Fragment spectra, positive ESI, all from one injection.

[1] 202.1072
85.0650 6 C5H9O+
98.0238 4 C4H4NO2+
113.9639 7
116.0344 23 C4H6NO3+ (loss of C5H10O)
124.0760 20 C7H10NO+ (loss of C2H6O3)
142.0860 26 C7H12NO2+ (loss of C2H4O2)
160.0972 6 C7H14NO3+ (loss of C2H2O)
174.1127 5 C8H16NO3+ (loss of CO)
184.0970 24 C9H14NO3+ (loss of H2O)
202.1073 100 precursor
Best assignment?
Ion formula C9H16NO4+; adduct and structure open. (p = 1.00). RT = 183 s

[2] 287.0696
98.0601 15 C5H8NO+
116.0165 3
126.0372 7 C6H8NS+
138.0372 48 C7H8NS+
156.0477 7 C7H10NOS+
162.0215 1
195.0584 7 C9H11N2OS+ (loss of C2H4O4)
213.0699 4
223.0544 1
229.0645 21 C9H13N2O3S+ (loss of C2H2O2)
241.0642 43 C10H13N2O3S+ (loss of CH2O2)
259.0747 100 C10H15N2O4S+ (loss of CO)
287.0694 23 precursor
What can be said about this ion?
Likely formula C11H14N2O5S ([M+H]+, ion C11H15N2O5S+). (p = 0.75). RT = 186 s

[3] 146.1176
86.0966 100 C5H12N+ (loss of C2H4O2)
86.9557 3
87.0805 18 C5H11O+ (loss of C2H5NO)
104.1070 56 C5H14NO+ (loss of C2H2O)
128.0190 2
128.1070 50 C7H14NO+ (loss of H2O)
146.1176 20 precursor
Which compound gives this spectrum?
Ion formula C7H16NO2+; adduct and structure open. (p = 1.00). RT = 186 s

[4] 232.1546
85.0285 100 C4H5O2+
144.1018 2
173.0809 18 C8H13O4+ (loss of C3H9N)
232.1544 45 precursor
What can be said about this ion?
Ion formula C11H22NO4+; adduct and structure open. (p = 1.00). RT = 187 s

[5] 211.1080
84.0812 1
85.0398 29 C3H5N2O+
86.0964 1
96.0808 9 C6H10N+
113.0345 14 C4H5N2O2+ (loss of C6H10O)
113.1073 27 C6H13N2+ (loss of C4H2O3)
124.0756 3
141.1022 100 C7H13N2O+ (loss of C3H2O2)
169.0972 30 C8H13N2O2+ (loss of C2H2O)
211.1078 33 precursor
Identity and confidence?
Ion formula C10H15N2O3+; adduct and structure open. Likely class: Carboxylic acids and derivatives. (p = 0.94). RT = 190 s.
Structure candidates for C10H14N2O3 [M+H]+, most likely first: 1-acetyl-3-(2-methylpropylidene)piperazine-2,5-dione, CC(=O)N1CC(=O)NC(=CC(C)C)C1=O, p=11%; not listed, p=89%

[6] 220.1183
85.0650 7 C5H9O+
87.0805 2 C5H11O+
90.0550 100 C3H8NO2+
95.0492 4 C6H7O+
98.0238 7 C4H4NO2+
100.0395 2 C4H6NO2+
103.0754 7 C5H11O2+
113.0596 2 C6H9O2+
116.0343 18 C4H6NO3+
124.0758 14 C7H10NO+ (loss of C2H8O4)
131.0701 2 C6H11O3+ (loss of C3H7NO2)
142.0863 9 C7H12NO2+ (loss of C2H6O3)
160.0973 3 C7H14NO3+ (loss of C2H4O2)
166.0864 4 C9H12NO2+ (loss of 3 H2O)
174.1126 4 C8H16NO3+ (loss of CH2O2)
184.0969 31 C9H14NO3+ (loss of 2 H2O)
202.1073 44 C9H16NO4+ (loss of H2O)
220.1183 48 precursor
What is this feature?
Level 2: pantothenic acid | C9H17NO5 | [M+H]+ | CC(C)(CO)C(O)C(=O)NCCC(=O)O. RT = 191 s

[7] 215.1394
85.0398 28 C3H5N2O+
85.0762 6 C4H9N2+
86.0966 34 C5H12N+
101.0711 21 C4H9N2O+
113.0708 20 C5H9N2O+
121.0648 6 C8H9O+ (loss of C2H10N2O2)
125.0709 5 C6H9N2O+ (loss of C4H10O2)
127.0864 13 C6H11N2O+ (loss of C4H8O2)
141.0659 84 C6H9N2O2+ (loss of C4H10O)
141.1020 62 C7H13N2O+ (loss of C3H6O2)
141.1384 13 C8H17N2+ (loss of C2H2O3)
153.1025 5 C8H13N2O+ (loss of C2H6O2)
169.0613 27
169.1335 100 C9H17N2O+ (loss of CH2O2)
176.9380 5
187.1439 20 C9H19N2O2+ (loss of CO)
197.1283 58 C10H17N2O2+ (loss of H2O)
215.1388 60 precursor
Annotation?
Likely formula C10H18N2O3 ([M+H]+, ion C10H19N2O3+). (p = 0.84). RT = 191 s.
Structure candidates for C10H18N2O3 [M+H]+, most likely first: CC(C)CC1NC(=O)C(C(C)O)NC1=O, p=17%; 3-butan-2-yl-6-(1-hydroxyethyl)piperazine-2,5-dione, CCC(C)C1NC(=O)C(C(C)O)NC1=O (in silico), p=6%; not listed, p=77%

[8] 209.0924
84.0446 38 C4H6NO+
84.9597 2
107.9022 1
123.0917 2
125.0708 2
152.9219 1
153.1023 2
181.0972 100 C9H13N2O2+ (loss of CO)
209.0922 71 precursor
Which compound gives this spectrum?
Ion formula C10H13N2O3+; adduct and structure open. Likely class: Carboxylic acids and derivatives. (p = 0.99). RT = 195 s

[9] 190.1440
84.9599 7
93.0701 1
95.0855 100 C7H11+ (loss of C2H9NO3)
98.0600 2
102.9703 2
112.0760 1
112.1121 37 C7H14N+ (loss of C2H6O3)
113.0961 55 C7H13O+ (loss of C2H7NO2)
121.9661 1
130.0863 2
130.1226 75 C7H16NO+ (loss of C2H4O2)
143.9968 2
148.0394 28
154.1227 33 C9H16NO+ (loss of 2 H2O)
166.9873 1
172.0977 2
172.1330 19 C9H18NO2+ (loss of H2O)
190.1430 2 precursor
Best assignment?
Likely formula C9H19NO3 ([M+H]+, ion C9H20NO3+). (p = 0.92). RT = 195 s

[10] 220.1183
85.0650 8 C5H9O+
87.0803 1 C5H11O+
90.0551 100 C3H8NO2+
95.0493 2 C6H7O+
98.0238 6 C4H4NO2+
103.0752 8 C5H11O2+
113.0599 1 C6H9O2+
116.0343 18 C4H6NO3+
124.0758 15 C7H10NO+ (loss of C2H8O4)
142.0863 9 C7H12NO2+ (loss of C2H6O3)
156.1011 1 C8H14NO2+ (loss of CH2O2 + H2O)
166.0864 6 C9H12NO2+ (loss of 3 H2O)
174.1124 5 C8H16NO3+ (loss of CH2O2)
184.0970 32 C9H14NO3+ (loss of 2 H2O)
202.1076 41 C9H16NO4+ (loss of H2O)
220.1185 40 precursor
What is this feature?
[M+H]+, C9H17NO5, CC(C)(CO)C(O)C(=O)NCCC(=O)O, pantothenic acid [level 2]. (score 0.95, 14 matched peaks). RT = 196 s

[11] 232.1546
85.0286 100 C4H5O2+
86.0967 2
144.1020 2
173.0808 16 C8H13O4+ (loss of C3H9N)
174.1284 1
186.0952 5
208.9552 2
232.1544 46 precursor
Identity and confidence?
CAR 4:0, C11H21NO4, [M+H]+; acylcarnitine by its class-specific fragments. The spectrum gives chain length, not branching or attachment site. RT = 198 s

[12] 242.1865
84.0810 12 C5H10N+
85.0397 4 C3H5N2O+
86.0965 7 C5H12N+
112.0757 4 C6H10NO+
113.1073 5 C6H13N2+
124.0748 1
129.1021 5 C6H13N2O+
141.1022 18 C7H13N2O+
152.1432 2
157.0699 1
159.9692 1
180.1389 2
182.0816 1
183.1129 2
197.1646 21 C11H21N2O+ (loss of CH3NO)
224.0934 1
225.1600 100 C12H21N2O2+ (loss of NH3)
242.1863 76 precursor
Which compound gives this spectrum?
Likely formula C12H23N3O2 ([M+H]+, ion C12H24N3O2+). (p = 0.74). RT = 199 s.
Structure candidates for C12H23N3O2 [M+H]+, most likely first: 3-(4-aminobutyl)-6-(2-methylpropyl)piperazine-2,5-dione, CC(C)CC1NC(=O)C(CCCCN)NC1=O, p=40%; 3-(4-aminobutyl)-6-[(2S)-butan-2-yl]piperazine-2,5-dione, CCC(C)C1NC(=O)C(CCCCN)NC1=O (in silico), p=10%; not listed, p=50%

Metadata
Species: Fusarium culmorum
MS platform: Q-Exactive
Study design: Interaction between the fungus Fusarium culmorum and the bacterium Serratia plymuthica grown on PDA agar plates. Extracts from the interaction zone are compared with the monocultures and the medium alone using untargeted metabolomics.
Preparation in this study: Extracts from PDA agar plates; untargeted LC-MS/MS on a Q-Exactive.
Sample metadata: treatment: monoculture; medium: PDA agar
Study: Fusarium - Serratia Interaction
Accession: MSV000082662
